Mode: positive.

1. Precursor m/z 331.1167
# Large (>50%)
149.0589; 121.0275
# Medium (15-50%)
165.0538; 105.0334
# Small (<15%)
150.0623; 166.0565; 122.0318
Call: Ion C18H19O6+, likely [M+H]+ of C18H18O6; structure open. Likely class: Benzene and substituted derivatives. (p = 1.00). tR 5.2 min.
Possible structures for C18H18O6 [M+H]+ (probability): O=C(OCCOCCOC(=O)c1ccc(O)cc1)c1ccccc1 (in silico) 17%; O=C(OCCOCCOC(=O)c1ccccc1O)c1ccccc1 (in silico) 6%; none of these 77%
Peak assignments: m/z 105.0334 C7H5O+; m/z 121.0275 C7H5O2+; m/z 149.0589 C9H9O2+; m/z 165.0538 C9H9O3+

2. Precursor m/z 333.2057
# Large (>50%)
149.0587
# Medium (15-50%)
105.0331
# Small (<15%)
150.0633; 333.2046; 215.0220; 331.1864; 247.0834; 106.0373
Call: Composition C18H30NaO4+; not identified further. This ion alone may not settle the call. (p = 0.92). tR 5.9 min.

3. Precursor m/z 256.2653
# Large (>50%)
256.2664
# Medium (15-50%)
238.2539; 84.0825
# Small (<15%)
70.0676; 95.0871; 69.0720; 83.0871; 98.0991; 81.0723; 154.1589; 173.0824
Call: Ion C16H34NO+, likely [M+H]+ of C16H33NO; structure open. (p = 0.97). tR 8.7 min.
Peak assignments: m/z 83.0871 C6H11+; m/z 84.0825 C5H10N+; m/z 95.0871 C7H11+; m/z 154.1589 C10H20N+; m/z 238.2539 C16H32N+ loss of H2O; m/z 256.2664 C16H34NO+ precursor

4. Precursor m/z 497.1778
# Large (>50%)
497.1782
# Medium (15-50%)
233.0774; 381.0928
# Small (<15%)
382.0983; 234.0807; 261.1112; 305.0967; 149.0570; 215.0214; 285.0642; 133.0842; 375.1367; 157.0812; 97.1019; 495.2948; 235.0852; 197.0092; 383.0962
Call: Ion C25H30NaO9+, likely [M+Na]+ of C25H30O9; structure open. Likely class: Benzene and substituted derivatives. (p = 0.92). tR 5.7 min.
Peak assignments: m/z 233.0774 C11H14NaO4+; m/z 305.0967 C14H18NaO6+; m/z 381.0928 C19H18NaO7+; m/z 497.1782 C25H30NaO9+ precursor

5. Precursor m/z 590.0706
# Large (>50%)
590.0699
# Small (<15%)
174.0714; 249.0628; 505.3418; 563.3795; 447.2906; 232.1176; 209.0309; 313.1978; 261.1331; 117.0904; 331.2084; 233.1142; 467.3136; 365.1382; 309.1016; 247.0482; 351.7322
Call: Not annotated. tR 10.2 min.

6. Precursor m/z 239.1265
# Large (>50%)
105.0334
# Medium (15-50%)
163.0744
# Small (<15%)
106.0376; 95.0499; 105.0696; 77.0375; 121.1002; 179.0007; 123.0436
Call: Ion C13H19O4+, likely [M+H]+ of C13H18O4; structure open. Likely class: Benzene and substituted derivatives. (p = 0.96). tR 5.4 min.
Peak assignments: m/z 95.0499 C6H7O+; m/z 105.0334 C7H5O+; m/z 163.0744 C10H11O2+ loss of C3H8O2

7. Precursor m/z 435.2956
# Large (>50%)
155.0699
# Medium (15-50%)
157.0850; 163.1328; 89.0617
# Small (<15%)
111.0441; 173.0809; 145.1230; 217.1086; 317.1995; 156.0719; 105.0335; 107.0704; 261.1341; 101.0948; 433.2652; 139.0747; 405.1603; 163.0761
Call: Level 3: C22H42O8 | [M+H]+ | Bis[2-(2-butoxyethoxy)ethyl] hexandioate or isomer | CCCCOCCOCCOC(=O)CCCCC(=O)OCCOCCOCCCC. tR 6.7 min.
Peak assignments: m/z 89.0617 C4H9O2+; m/z 101.0948 C6H13O+; m/z 107.0704 C4H11O3+; m/z 111.0441 C6H7O2+; m/z 139.0747 C8H11O2+; m/z 145.1230 C8H17O2+; m/z 155.0699 C8H11O3+; m/z 157.0850 C8H13O3+; m/z 163.1328 C8H19O3+; m/z 173.0809 C8H13O4+; m/z 217.1086 C10H17O5+; m/z 261.1341 C12H21O6+; m/z 317.1995 C16H29O6+

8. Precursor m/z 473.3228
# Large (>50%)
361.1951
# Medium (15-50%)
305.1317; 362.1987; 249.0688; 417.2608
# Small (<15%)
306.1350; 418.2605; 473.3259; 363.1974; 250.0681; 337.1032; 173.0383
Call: Ion C29H46O3P+, likely [M+H]+ of C29H45O3P; structure open. Likely class: Benzene and substituted derivatives. (p = 0.94). tR 9.3 min.
Possible structures for C29H45O3P [M+H]+ (probability): CC(C)(C)c1ccc(OP(C)(=O)Oc2ccc(C(C)(C)C)cc2C(C)(C)C)c(C(C)(C)C)c1 25%; bis(2,4-ditert-butylphenyl) methyl phosphite, COP(Oc1ccc(C(C)(C)C)cc1C(C)(C)C)Oc1ccc(C(C)(C)C)cc1C(C)(C)C 14%; Cc1cc(C(C)(C)C)c(OP(O)Oc2ccc(C(C)(C)C)cc2C(C)(C)C)c(C(C)(C)C)c1 11%; none of these 50%
Peak assignments: m/z 305.1317 C17H22O3P+; m/z 361.1951 C21H30O3P+; m/z 417.2608 C25H38O3P+ loss of C4H8

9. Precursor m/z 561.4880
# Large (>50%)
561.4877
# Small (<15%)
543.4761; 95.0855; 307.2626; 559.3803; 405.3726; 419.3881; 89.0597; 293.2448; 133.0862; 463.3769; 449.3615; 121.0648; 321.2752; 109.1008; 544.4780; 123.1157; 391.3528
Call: Composition C36H65O4+; not identified further. Likely class: Fatty Acyls. (p = 1.00). tR 6.9 min.
Peak assignments: m/z 95.0855 C7H11+; m/z 109.1008 C8H13+; m/z 121.0648 C8H9O+; m/z 123.1157 C9H15+; m/z 293.2448 C19H33O2+; m/z 307.2626 C20H35O2+; m/z 405.3726 C27H49O2+; m/z 419.3881 C28H51O2+; m/z 449.3615 C28H49O4+; m/z 463.3769 C29H51O4+ loss of C7H14; m/z 543.4761 C36H63O3+ loss of H2O; m/z 561.4877 C36H65O4+ precursor

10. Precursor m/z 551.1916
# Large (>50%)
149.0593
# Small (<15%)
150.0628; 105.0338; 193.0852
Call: Composition C30H31O10+; not identified further. Likely class: Benzene and substituted derivatives. (p = 0.99). tR 6.7 min.
Peak assignments: m/z 105.0338 C7H5O+; m/z 149.0593 C9H9O2+; m/z 193.0852 C11H13O3+

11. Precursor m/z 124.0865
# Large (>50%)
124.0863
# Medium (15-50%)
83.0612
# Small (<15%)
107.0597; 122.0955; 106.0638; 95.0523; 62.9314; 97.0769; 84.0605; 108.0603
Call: Composition C6H10N3+; not identified further. Likely class: Diazines. (p = 1.00). tR 12.2 min.
Peak assignments: m/z 83.0612 C4H7N2+ loss of C2H3N; m/z 97.0769 C5H9N2+ loss of HCN; m/z 107.0597 C6H7N2+ loss of NH3; m/z 124.0863 C6H10N3+ precursor

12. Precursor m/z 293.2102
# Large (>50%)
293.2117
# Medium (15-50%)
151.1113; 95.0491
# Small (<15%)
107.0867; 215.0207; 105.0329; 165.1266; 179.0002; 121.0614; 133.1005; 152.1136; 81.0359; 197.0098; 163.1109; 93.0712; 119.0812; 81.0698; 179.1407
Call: Composition C18H29O3+; not identified further. (p = 1.00). tR 6.3 min.
Peak assignments: m/z 81.0698 C6H9+; m/z 93.0712 C7H9+; m/z 95.0491 C6H7O+; m/z 105.0329 C7H5O+; m/z 107.0867 C8H11+; m/z 133.1005 C10H13+; m/z 151.1113 C10H15O+; m/z 163.1109 C11H15O+; m/z 165.1266 C11H17O+; m/z 293.2117 C18H29O3+ precursor

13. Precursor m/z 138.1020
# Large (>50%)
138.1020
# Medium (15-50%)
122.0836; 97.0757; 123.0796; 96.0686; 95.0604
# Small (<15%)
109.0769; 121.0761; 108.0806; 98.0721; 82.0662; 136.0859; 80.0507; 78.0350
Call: Composition C7H12N3+; not identified further. (p = 0.99). tR 12.2 min.
Peak assignments: m/z 78.0350 C5H4N+ loss of C2H8N2; m/z 80.0507 C5H6N+ loss of C2H6N2; m/z 82.0662 C5H8N+ loss of C2H4N2; m/z 95.0604 C5H7N2+ loss of C2H5N; m/z 97.0757 C5H9N2+ loss of C2H3N; m/z 98.0721 C4H8N3+ loss of C3H4; m/z 109.0769 C6H9N2+ loss of CH3N; m/z 121.0761 C7H9N2+ loss of NH3; m/z 138.1020 C7H12N3+ precursor

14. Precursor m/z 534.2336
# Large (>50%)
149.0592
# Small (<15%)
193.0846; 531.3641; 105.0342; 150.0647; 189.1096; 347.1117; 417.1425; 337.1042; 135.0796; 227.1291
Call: Ion C27H36NO10+, likely [M+NH4]+ of C27H32O10; structure open. Likely class: Benzene and substituted derivatives. (p = 0.91). tR 6.5 min.
Possible structures for C27H32O10 [M+NH4]+ (probability): O=C(CCCC(=O)OCCOCCOC(=O)c1ccccc1)OCCOCCOC(=O)c1ccccc1 (in silico) 17%; CC(CC(=O)OCCOCCOC(=O)c1ccccc1)C(=O)OCCOCCOC(=O)c1ccccc1 (in silico) 3%; none of these 80%
Peak assignments: m/z 105.0342 C7H5O+; m/z 149.0592 C9H9O2+; m/z 193.0846 C11H13O3+

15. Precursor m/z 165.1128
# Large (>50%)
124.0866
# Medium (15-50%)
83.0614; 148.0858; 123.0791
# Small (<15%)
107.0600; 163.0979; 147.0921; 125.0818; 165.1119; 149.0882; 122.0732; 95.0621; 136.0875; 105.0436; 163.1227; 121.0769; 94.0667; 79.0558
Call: Tentative composition C8H13N4+. (p = 0.81). tR 12.2 min.
Peak assignments: m/z 83.0614 C4H7N2+ loss of C4H6N2; m/z 95.0621 C5H7N2+ loss of C3H6N2; m/z 105.0436 C6H5N2+ loss of C2H8N2; m/z 107.0600 C6H7N2+ loss of C2H6N2; m/z 121.0769 C7H9N2+ loss of CH4N2; m/z 122.0732 C6H8N3+ loss of C2H5N; m/z 124.0866 C6H10N3+ loss of C2H3N; m/z 125.0818 C5H9N4+ loss of C3H4; m/z 136.0875 C7H10N3+ loss of CH3N; m/z 148.0858 C8H10N3+ loss of NH3; m/z 165.1119 C8H13N4+ precursor

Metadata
Source: Homo sapiens
Instrument: maXis
Preparation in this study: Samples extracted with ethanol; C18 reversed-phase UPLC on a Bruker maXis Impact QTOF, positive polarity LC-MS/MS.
Material: oral cavity swab
Method: C18 RP-UPLC maXis Impact positive mode
Clinical group: healthy late preterm infant
